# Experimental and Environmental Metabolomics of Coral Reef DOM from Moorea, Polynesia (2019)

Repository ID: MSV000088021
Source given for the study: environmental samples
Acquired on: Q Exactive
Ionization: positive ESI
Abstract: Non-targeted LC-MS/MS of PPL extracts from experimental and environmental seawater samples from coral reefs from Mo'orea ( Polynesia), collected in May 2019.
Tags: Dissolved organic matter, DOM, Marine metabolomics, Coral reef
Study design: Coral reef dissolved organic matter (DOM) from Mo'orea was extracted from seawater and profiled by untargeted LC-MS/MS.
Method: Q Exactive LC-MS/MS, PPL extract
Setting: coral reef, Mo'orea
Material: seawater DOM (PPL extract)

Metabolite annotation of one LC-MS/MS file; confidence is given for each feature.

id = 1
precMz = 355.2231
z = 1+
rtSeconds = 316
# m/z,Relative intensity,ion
196.1332,100,C11H18NO2+
126.0550,56,C6H8NO2+
323.1967,35,C17H27N2O4+ loss of CH4O
210.1489,27,C12H20NO2+
355.2237,24,C18H31N2O5+ precursor
114.0914,24,C6H12NO+
213.1598,15,C11H21N2O2+
210.1130,14,C11H16NO3+
224.1282,12,C12H18NO3+
182.1539,10,C11H20NO+
111.0441,10,C6H7O2+
256.1546,9,C13H22NO4+ loss of C5H9NO
98.0965,9,C6H12N+
182.1178,9,C10H16NO2+
128.0706,8,
337.2124,7,C18H29N2O4+ loss of H2O
96.0808,7,C6H10N+
100.0757,7,C5H10NO+
100.1121,7,C6H14N+
228.1598,7,C12H22NO3+
240.1231,6,C12H18NO4+
226.1440,6,C12H20NO3+
206.1176,5,C12H16NO2+
98.0601,5,C5H8NO+
129.0909,4,C7H13O2+
178.1226,4,
198.1488,4,
83.0857,4,
$$$$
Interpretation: Composition C18H31N2O5+; not identified further.

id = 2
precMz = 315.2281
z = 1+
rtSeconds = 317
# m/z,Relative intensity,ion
114.0913,100,C6H12NO+
184.1331,98,C10H18NO2+
156.1383,50,C9H18NO+
315.2280,29,C16H31N2O4+ precursor
198.1487,12,C11H20NO2+
242.1387,10,C12H20NO4+ loss of C4H11N
170.1539,6,C10H20NO+
214.1437,5,C11H20NO3+
297.2173,5,C16H29N2O3+ loss of H2O
183.1492,4,C10H19N2O+
224.1281,3,
85.0649,3,
96.0807,3,
132.1019,3,
111.0440,2,
115.0753,2,
166.1226,2,
206.1173,2,
138.1277,2,
210.1125,2,
110.0601,1,
215.1755,1,
101.0597,1,
100.0757,1,
128.0706,1,
129.0544,1,
$$$$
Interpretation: Ion C16H31N2O4+, likely [M+H]+ of C16H30N2O4; structure open. Likely class: Fatty Acyls.
Chance of each structure for C16H30N2O4 [M+H]+: CCCCNC(=O)CCCCC(=O)NCCCCCC(=O)O (in silico), p=0.21; other, p=0.79

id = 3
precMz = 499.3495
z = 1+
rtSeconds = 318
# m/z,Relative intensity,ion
210.1488,100,C12H20NO2+
499.3490,62,C25H47N4O6+ precursor
114.0913,45,C6H12NO+
482.3225,33,C25H44N3O6+ loss of NH3
129.0909,31,C7H13O2+
224.1281,30,C12H18NO3+
256.1543,29,C13H22NO4+
182.1539,25,C11H20NO+
337.2122,22,C18H29N2O4+
100.1120,21,C6H14N+
244.2020,21,C12H26N3O2+
96.0807,19,C6H10N+
372.2857,18,C19H38N3O4+
206.1176,18,C12H16NO2+
228.1595,16,C12H22NO3+
354.2386,16,C18H32N3O4+
227.1754,15,C12H23N2O2+
209.1649,15,C12H21N2O+
355.2592,15,C19H35N2O4+
128.0706,15,
481.3386,9,C25H45N4O5+ loss of H2O
111.0440,8,C6H7O2+
336.2282,7,C18H30N3O3+
140.0705,5,C7H10NO2+
178.1226,5,C11H16NO+
100.0756,5,C5H10NO+
146.1176,3,
180.1382,3,
$$$$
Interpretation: Ion C25H47N4O6+, likely [M+H]+ of C25H46N4O6; structure open. Likely class: Fatty Acyls.

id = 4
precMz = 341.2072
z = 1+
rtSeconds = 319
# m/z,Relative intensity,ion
196.1331,100,C11H18NO2+
114.0549,72,C5H8NO2+
323.1966,57,C17H27N2O4+ loss of H2O
295.2016,18,C16H27N2O3+ loss of CH2O2
213.1597,16,C11H21N2O2+
86.0601,12,C4H8NO+
126.0549,12,C6H8NO2+
341.2070,9,C17H29N2O5+ precursor
98.0600,7,C5H8NO+
98.0964,7,C6H12N+
85.0649,6,C5H9O+
212.1281,5,C11H18NO3+
83.0856,5,C6H11+
84.0809,4,
210.1490,3,
111.0440,2,
240.1595,2,
100.1120,2,
279.2065,2,
208.1331,2,
128.0705,2,
100.0757,2,
168.1382,1,
182.1541,1,
114.0909,1,
144.0654,1,
83.0492,1,
184.1333,1,
$$$$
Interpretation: Composition C17H29N2O5+; not identified further.

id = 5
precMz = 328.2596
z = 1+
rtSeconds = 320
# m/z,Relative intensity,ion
198.1487,100,C11H20NO2+
114.0913,98,C6H12NO+
170.1538,55,C10H20NO+
328.2595,37,C17H34N3O3+ precursor
241.1545,25,C12H21N2O3+ loss of C5H13N
96.0807,10,C6H10N+
224.1280,10,
88.1121,10,C5H14N+
131.1178,9,C6H15N2O+
206.1174,7,
128.0705,5,
85.0648,4,
197.1648,4,
310.2487,3,
180.1382,3,
178.1225,2,
110.0600,2,
111.0440,2,
152.1433,2,
97.0648,1,
184.1695,1,
100.1120,1,
240.1704,1,
100.0756,1,
$$$$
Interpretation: Ion C17H34N3O3+, likely [M+H]+ of C17H33N3O3; structure open.

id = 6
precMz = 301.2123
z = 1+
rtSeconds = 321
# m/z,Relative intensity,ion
198.1488,100,C11H20NO2+
86.0601,81,C4H8NO+
170.1539,58,C10H20NO+
301.2124,25,C15H29N2O4+ precursor
178.0862,13,
88.1121,10,C5H14N+
150.0914,9,C9H12NO+
214.1074,7,C10H16NO4+ loss of C5H13N
196.0969,4,
85.0649,4,
186.1125,3,
87.0441,3,
111.0441,3,
283.2017,3,
104.0706,2,
152.1070,2,
152.1434,2,
180.1384,2,
110.0601,1,
101.0597,1,
156.1383,1,
83.0492,1,
$$$$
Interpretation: Ion C15H29N2O4+, likely [M+H]+ of C15H28N2O4; structure open. Likely class: Carboxylic acids and derivatives.
Chance of each structure for C15H28N2O4 [M+H]+: CCCCCNC(=O)CCCCC(=O)NCCCC(=O)O (in silico), p=0.13; other, p=0.87

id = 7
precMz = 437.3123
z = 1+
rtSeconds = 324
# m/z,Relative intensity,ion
210.1490,100,C12H20NO2+
354.2390,59,C18H32N3O4+ loss of C5H9N
337.2124,38,C18H29N2O4+
227.1755,22,C12H23N2O2+
182.1541,20,C11H20NO+
128.0706,17,
100.1121,9,C6H14N+
336.2284,9,C18H30N3O3+
84.0809,8,C5H10N+
228.1597,8,C12H22NO3+
209.1650,8,C12H21N2O+
111.0440,7,C6H7O2+
140.0706,6,C7H10NO2+
194.1176,4,C11H16NO2+
100.0757,4,
103.0390,3,
166.1228,3,
98.0965,3,
437.3173,3,C23H41N4O4+ precursor
112.0757,2,
83.0857,2,
192.1384,2,
147.1167,2,
110.0601,1,
196.1333,1,
166.1589,1,
226.1911,1,
126.0915,1,
$$$$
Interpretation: Composition C23H41N4O4+; not identified further.

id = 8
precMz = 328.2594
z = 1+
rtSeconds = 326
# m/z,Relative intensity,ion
198.1489,100,C11H20NO2+
114.0914,90,C6H12NO+
170.1540,51,C10H20NO+
328.2597,46,C17H34N3O3+ precursor
241.1548,27,C12H21N2O3+ loss of C5H13N
224.1283,10,
131.1180,9,C6H15N2O+
88.1122,8,C5H14N+
96.0808,8,C6H10N+
206.1175,7,
128.0706,4,
197.1650,4,
310.2490,3,
85.0649,3,
180.1384,2,
178.1226,2,
110.0601,2,
152.1435,2,
111.0441,1,
97.0648,1,
240.1707,1,
311.2336,1,
$$$$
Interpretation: Ion C17H34N3O3+, likely [M+H]+ of C17H33N3O3; structure open.

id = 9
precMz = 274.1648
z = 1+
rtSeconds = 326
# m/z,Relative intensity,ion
100.0757,100,C5H10NO+
192.1019,34,C11H14NO2+ loss of C2H10O3
242.1387,27,C12H20NO4+ loss of CH4O
115.0754,25,C6H11O2+
210.1125,18,C11H16NO3+ loss of C2H8O2
111.0441,11,C6H7O2+
164.1070,10,C10H14NO+
274.1646,9,C13H24NO5+ precursor
214.1438,9,C11H20NO3+ loss of C2H4O2
132.1019,7,C6H14NO2+
114.0914,4,
166.1227,4,
143.0703,4,
129.0546,3,
83.0493,3,
161.0809,2,
97.0648,1,
$$$$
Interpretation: Ion C13H24NO5+, likely [M+H]+ of C13H23NO5; structure open. Likely class: Fatty Acyls.

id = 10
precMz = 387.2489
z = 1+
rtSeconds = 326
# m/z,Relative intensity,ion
114.0914,100,C6H12NO+
210.1490,36,C12H20NO2+
387.2491,24,C19H35N2O6+ precursor
256.1544,22,C13H22NO4+
224.1283,21,C12H18NO3+
96.0808,15,C6H10N+
206.1177,13,C12H16NO2+
129.0910,12,C7H13O2+
228.1596,11,C12H22NO3+
182.1540,10,C11H20NO+
242.1387,8,C12H20NO4+
100.1121,8,C6H14N+
337.2123,8,C18H29N2O4+ loss of CH6O2
369.2386,8,C19H33N2O5+ loss of H2O
242.1752,6,C13H24NO3+
111.0441,5,C6H7O2+
128.0706,4,
178.1227,4,
355.2230,3,
227.1756,3,
214.1439,2,
146.1176,2,
180.1383,2,
140.0706,2,
115.0754,2,
132.1018,2,
97.0648,2,
259.2018,1,
$$$$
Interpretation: Composition C19H35N2O6+; not identified further.

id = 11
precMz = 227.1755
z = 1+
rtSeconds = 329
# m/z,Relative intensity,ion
170.1540,100,C10H20NO+ loss of C2H3NO
100.1121,100,C6H14N+
198.1488,88,C11H20NO2+ loss of CH3N
227.1755,44,C12H23N2O2+ precursor
209.1649,29,C12H21N2O+ loss of H2O
88.1121,10,C5H14N+
121.1011,7,C9H13+
181.1223,5,C11H17O2+ loss of CH6N2
85.0649,5,C5H9O+
83.0856,5,C6H11+
152.1434,3,
180.1383,2,
107.0855,2,
209.1182,2,
111.0440,2,
110.0601,2,
163.1119,2,
117.1387,2,
123.0804,2,
139.0866,1,
83.0492,1,
149.0962,1,
167.1069,1,
100.0757,1,
135.1169,1,
82.0653,1,
128.0706,1,
156.1383,1,
$$$$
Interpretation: Composition C12H23N2O2+; not identified further.

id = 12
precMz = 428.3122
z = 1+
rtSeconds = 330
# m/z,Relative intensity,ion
114.0914,100,C6H12NO+
170.1540,52,C10H20NO+
100.1121,41,C6H14N+
210.1490,38,C12H20NO2+
428.3132,37,C22H42N3O5+ precursor
297.2174,37,C16H29N2O3+
393.1551,16,
228.1597,16,C12H22NO3+
198.1490,15,C11H20NO2+
410.3030,13,
196.1332,12,C11H18NO2+
375.1443,11,
187.1806,11,C10H23N2O+
347.1494,10,
242.1389,9,C12H20NO4+
182.1541,9,C11H20NO+
329.1388,8,
365.1604,7,
227.1757,7,C12H23N2O2+
128.0706,7,
100.0757,7,C5H10NO+
411.1653,7,
301.1443,6,
111.0441,6,C6H7O2+
224.1284,6,C12H18NO3+
126.0550,5,C6H8NO2+
375.1822,5,
209.1651,5,C12H21N2O+
$$$$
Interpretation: Ion C22H42N3O5+, likely [M+H]+ of C22H41N3O5; structure open.

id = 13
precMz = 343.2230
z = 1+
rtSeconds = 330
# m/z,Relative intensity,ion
198.1488,100,C11H20NO2+
170.1540,51,C10H20NO+
111.0441,34,C6H7O2+
128.0706,23,
343.2230,15,C17H31N2O5+ precursor
238.1074,11,
325.2123,10,C17H29N2O4+ loss of H2O
88.1121,7,C5H14N+
256.1179,7,C12H18NO5+ loss of C5H13N
215.1757,7,C11H23N2O2+
100.0757,5,C5H10NO+
146.0812,4,
85.0649,4,
83.0492,3,
179.1067,3,
205.1223,3,
149.0961,3,
289.1795,2,
217.1587,2,
129.0546,2,
251.1276,2,
110.0602,2,
139.0753,2,
307.1903,2,
233.1172,2,
196.1332,2,
107.0856,2,
245.1538,2,
$$$$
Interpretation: Ion C17H31N2O5+, likely [M+H]+ of C17H30N2O5; structure open.

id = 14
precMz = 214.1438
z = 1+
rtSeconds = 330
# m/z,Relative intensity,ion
101.0598,100,C5H9O2+
168.1384,99,C10H18NO+ loss of CH2O2
214.1438,84,C11H20NO3+ precursor
196.1333,46,C11H18NO2+ loss of H2O
88.1122,31,C5H14N+
83.0493,24,C5H7O+
114.0914,10,C6H12NO+
172.1332,6,C9H18NO2+ loss of C2H2O
132.1020,6,C6H14NO2+ loss of C5H6O
126.1278,4,
154.1228,3,
182.1177,3,
98.0601,2,
86.0602,2,
179.1068,2,
86.0966,2,
85.0285,2,
108.0444,1,
178.1228,1,
114.0550,1,
99.0440,1,
$$$$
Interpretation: Composition C11H20NO3+; not identified further.

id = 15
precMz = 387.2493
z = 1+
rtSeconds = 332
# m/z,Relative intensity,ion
114.0914,100,C6H12NO+
256.1545,25,C13H22NO4+
387.2492,23,C19H35N2O6+ precursor
224.1283,23,C12H18NO3+
96.0808,16,C6H10N+
206.1177,13,C12H16NO2+
129.0910,12,C7H13O2+
242.1389,9,C12H20NO4+
210.1489,7,C12H20NO2+
228.1597,6,C12H22NO3+
178.1228,4,C11H16NO+
369.2395,3,
146.1176,2,
180.1384,2,
214.1440,2,
111.0441,2,
182.1540,2,
115.0754,2,
337.2127,2,
355.2226,2,
100.1121,1,
132.1020,1,
242.1747,1,
97.0648,1,
$$$$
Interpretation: Composition C19H35N2O6+; not identified further.

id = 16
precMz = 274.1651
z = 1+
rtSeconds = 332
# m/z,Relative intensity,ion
100.0757,100,C5H10NO+
192.1019,34,C11H14NO2+ loss of C2H10O3
242.1387,29,C12H20NO4+ loss of CH4O
115.0754,25,C6H11O2+
114.0914,24,C6H12NO+
210.1125,19,C11H16NO3+ loss of C2H8O2
111.0441,10,C6H7O2+
164.1071,10,C10H14NO+
274.1628,9,C13H24NO5+ precursor
214.1440,8,C11H20NO3+ loss of C2H4O2
132.1020,7,C6H14NO2+
129.0546,5,C6H9O3+
239.1280,5,C13H19O4+ loss of H2O + NH3
256.0809,5,
224.1283,4,C12H18NO3+ loss of CH6O2
166.1227,4,
143.0703,4,
96.0808,3,
256.1543,3,
83.0493,3,
221.1173,3,
206.1175,3,
193.1222,2,
161.0808,2,
257.1371,2,
97.0648,2,
228.1601,2,
179.1067,2,
$$$$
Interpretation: Ion C13H24NO5+, likely [M+H]+ of C13H23NO5; structure open. Likely class: Fatty Acyls.

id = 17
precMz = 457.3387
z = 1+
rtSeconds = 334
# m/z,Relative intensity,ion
440.3121,100,C23H42N3O5+ loss of NH3
457.3399,81,C23H45N4O5+ precursor
226.1439,53,C12H20NO3+
100.1121,46,C6H14N+
439.3292,44,C23H43N4O4+ loss of H2O
196.1332,44,C11H18NO2+
198.1489,36,C11H20NO2+
214.1439,35,C11H20NO3+
353.2072,33,
330.2754,31,C17H36N3O3+
244.2020,29,C12H26N3O2+
208.1333,28,C12H18NO2+
210.1491,27,C12H20NO2+
186.1489,22,C10H20NO2+
114.0914,19,C6H12NO+
313.2487,16,C17H33N2O3+
314.2805,16,C17H36N3O2+
180.1384,15,C11H18NO+
88.1121,15,C5H14N+
168.1383,15,C10H18NO+
83.0493,15,C5H7O+
170.1540,15,C10H20NO+
422.3017,14,C23H40N3O4+ loss of H2O + NH3
295.2382,14,C17H31N2O2+
128.0706,13,
370.2341,12,C18H32N3O5+ loss of C5H13N
227.1755,12,C12H23N2O2+
156.0655,12,C7H10NO3+
$$$$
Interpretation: Composition C23H45N4O5+; not identified further.

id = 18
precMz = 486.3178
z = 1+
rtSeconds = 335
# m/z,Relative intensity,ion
196.1332,100,C11H18NO2+
114.0914,64,C6H12NO+
114.0550,46,C5H8NO2+
323.1967,46,C17H27N2O4+
256.1544,40,C13H22NO4+
224.1282,39,C12H18NO3+
486.3174,39,C24H44N3O7+ precursor
468.3071,34,C24H42N3O6+ loss of H2O
129.0910,34,C7H13O2+
96.0808,30,C6H10N+
210.1489,27,C12H20NO2+
206.1176,26,C12H16NO2+
100.1121,15,C6H14N+
213.1598,14,C11H21N2O2+
228.1596,11,C12H22NO3+
341.2077,11,C17H29N2O5+
182.1541,10,C11H20NO+
231.1704,10,C11H23N2O3+
214.1439,9,C11H20NO3+
86.0601,8,C4H8NO+
178.1227,8,C11H16NO+
126.0550,7,C6H8NO2+
168.1384,7,C10H18NO+
372.2856,6,C19H38N3O4+
146.1176,5,C7H16NO2+
83.0857,5,C6H11+
98.0600,5,C5H8NO+
180.1384,5,C11H18NO+
$$$$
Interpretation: Ion C24H44N3O7+, likely [M+H]+ of C24H43N3O7; structure open.

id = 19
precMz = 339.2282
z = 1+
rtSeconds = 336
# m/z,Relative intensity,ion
114.0914,100,C6H12NO+
242.1388,24,C12H20NO4+ loss of C6H11N
180.1383,18,C11H18NO+
98.0965,18,C6H12N+
208.1333,12,C12H18NO2+
339.2289,7,C18H31N2O4+ precursor
110.0601,7,C6H8NO+
115.0754,6,C6H11O2+
224.1283,5,C12H18NO3+
322.0302,4,
214.1440,4,C11H20NO3+
307.2017,4,
96.0808,3,
111.0441,2,
206.1176,2,
294.0351,2,
97.0649,2,
197.1648,1,
82.0653,1,
$$$$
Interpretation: Tentative composition C18H31N2O4+.

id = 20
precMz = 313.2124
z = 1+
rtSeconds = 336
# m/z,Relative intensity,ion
198.1488,100,C11H20NO2+
170.1540,60,C10H20NO+
313.2126,33,C16H29N2O4+ precursor
226.1075,33,C11H16NO4+ loss of C5H13N
168.1384,21,C10H18NO+
98.0601,14,C5H8NO+
88.1121,12,C5H14N+
116.0706,7,C5H10NO2+
111.0440,5,C6H7O2+
85.0649,4,C5H9O+
198.1118,4,
128.0706,3,
112.0757,3,
100.0757,3,
180.1021,3,
186.1490,2,
114.0914,2,
295.2019,2,
99.0441,2,
152.1435,2,
208.0968,2,
180.1383,2,
190.0861,2,
225.1242,2,
83.0493,2,
110.0601,1,
210.1490,1,
244.1180,1,
$$$$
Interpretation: Ion C16H29N2O4+, likely [M+H]+ of C16H28N2O4; structure open.

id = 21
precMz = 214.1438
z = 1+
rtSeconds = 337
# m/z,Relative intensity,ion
168.1385,100,C10H18NO+ loss of CH2O2
214.1438,91,C11H20NO3+ precursor
101.0598,88,C5H9O2+
196.1335,59,C11H18NO2+ loss of H2O
88.1122,29,C5H14N+
83.0493,22,C5H7O+
91.0543,17,C7H7+
114.0914,12,C6H12NO+
182.1179,11,C10H16NO2+ loss of CH4O
86.0602,11,C4H8NO+
86.0966,11,C5H12N+
151.0755,9,C9H11O2+ loss of C2H9NO
132.1019,6,C6H14NO2+ loss of C5H6O
128.0706,5,
179.1067,5,C11H15O2+ loss of H2O + NH3
172.1332,4,C9H18NO2+ loss of C2H2O
154.1230,4,C9H16NO+ loss of C2H4O2
186.1489,4,
98.0602,3,
147.0440,3,
126.1277,3,
100.0759,3,
137.0599,3,
121.0649,3,
84.0809,2,
197.1172,2,
111.0442,2,
112.0757,2,
$$$$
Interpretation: Composition C11H20NO3+; not identified further. Possibly an in-source product of 17.

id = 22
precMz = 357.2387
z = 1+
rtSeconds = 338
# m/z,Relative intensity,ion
114.0914,100,C6H12NO+
226.1439,45,C12H20NO3+
198.1489,30,C11H20NO2+
357.2387,26,C18H33N2O5+ precursor
128.0706,25,
98.0965,23,C6H12N+
242.1388,17,C12H20NO4+
256.1544,13,C13H22NO4+
224.1283,13,C12H18NO3+
96.0808,11,C6H10N+
206.1177,9,
100.0757,9,C5H10NO+
212.1283,9,C11H18NO3+
111.0441,8,C6H7O2+
116.1070,8,C6H14NO+
210.1491,8,C12H20NO2+
81.0701,8,C6H9+
129.0910,6,C7H13O2+
99.0805,6,C6H11O+
100.1121,5,C6H14N+
135.1168,5,C10H15+
147.1169,5,C11H15+
339.2297,5,
85.0649,5,C5H9O+
340.2134,5,
228.1595,4,C12H22NO3+
182.1542,4,
262.1799,4,
$$$$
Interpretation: Ion C18H33N2O5+, likely [M+H]+ of C18H32N2O5; structure open. Likely class: Fatty Acyls.
Chance of each structure for C18H32N2O5 [M+H]+: O=CCCCCCNC(=O)CCCCC(=O)NCCCCCC(=O)O (in silico), p=0.17; other, p=0.83
